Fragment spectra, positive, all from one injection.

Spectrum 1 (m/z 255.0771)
(154.072,34)
(163.076,58)
(181.078,209) = C12H9N2+ loss of C2H2O3
(207.151,22)
(209.045,31)
(209.070,234) = C13H9N2O+ loss of CH2O2
(210.047,23)
(210.075,26)
(227.082,973) = C13H11N2O2+ loss of CO
(229.091,45)
(236.995,31)
(237.060,61)
(239.128,48)
(250.101,23)
(253.159,33)
(255.077,1000) = C14H11N2O3+ (precursor)
Interpretation: Ion C14H11N2O3+, likely [M+H]+ of C14H10N2O3; structure open. Eluted at 4.1 min.
Chance of each structure for C14H10N2O3 [M+H]+: 9H-Pyrido(3,4-b)indole-3-carboxylic acid, 1-acetyl-, CC(=O)c1nc(C(=O)O)cc2c1[nH]c1ccccc12: 0.15; O=C(O)c1cc2c([nH]c3ccccc32)c(C=CO)n1 (in silico): 0.10; other: 0.75

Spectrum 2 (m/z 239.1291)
(95.085,48) = C7H11+ loss of C6H8O4
(105.011,31)
(105.035,313) = C7H5O+ loss of C6H14O3
(106.042,35)
(117.092,194) = C6H13O2+ loss of C7H6O2
(123.044,33)
(138.055,32)
(163.015,40)
(163.075,1000) = C10H11O2+ loss of C3H8O2
(164.056,41)
(164.088,83)
Interpretation: Ion C13H19O4+, likely [M+H]+ of C13H18O4; structure open. Eluted at 4.1 min.
Chance of each structure for C13H18O4 [M+H]+: 1-(2-hydroxypropoxy)propan-2-yl benzoate, CC(O)COCC(C)OC(=O)c1ccccc1: 0.30; 3-(3-hydroxypropoxy)propyl benzoate, O=C(OCCCOCCCO)c1ccccc1: 0.12; 2-(2-hydroxypropoxy)propyl benzoate, CC(O)COC(C)COC(=O)c1ccccc1: 0.06; 1-(1-hydroxypropan-2-yloxy)propan-2-yl benzoate, CC(CO)OCC(C)OC(=O)c1ccccc1: 0.06; 2-(1-hydroxypropan-2-yloxy)propyl benzoate, CC(CO)OC(C)COC(=O)c1ccccc1: 0.03; other: 0.43

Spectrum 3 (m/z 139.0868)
(94.027,26) = C5H4NO+ loss of C2H7N
(96.067,43)
(109.076,161) = C6H9N2+ loss of CH2O
(121.075,176) = C7H9N2+ loss of H2O
(139.087,1000) = C7H11N2O+ (precursor)
Interpretation: Ion C7H11N2O+, likely [M+H]+ of C7H10N2O; structure open. Eluted at 4.1 min.
Chance of each structure for C7H10N2O [M+H]+: 4,4a,5,8-tetrahydro-2H-pyrido[2,3-d][1,3]oxazine, C1=CNC2=NCOCC2C1: 0.24; 5-methyl-1-(oxiran-2-ylmethyl)pyrazole, Cc1ccnn1CC1CO1: 0.08; 3-(1H-imidazol-2-yl)but-3-en-1-ol, C=C(CCO)c1ncc[nH]1: 0.05; other: 0.63

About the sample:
Source: Staphylococcus hominis
Instrument: maXis
Study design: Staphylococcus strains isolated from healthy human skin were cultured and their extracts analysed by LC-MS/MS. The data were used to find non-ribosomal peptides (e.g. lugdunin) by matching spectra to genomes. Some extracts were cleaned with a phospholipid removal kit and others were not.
Setting: healthy human skin isolate
Medium: Tryptic Soy Broth
Extract: methanol
Material: bacterial culture supernatant extract
Data set: Staphylococcus healthy skin isolates
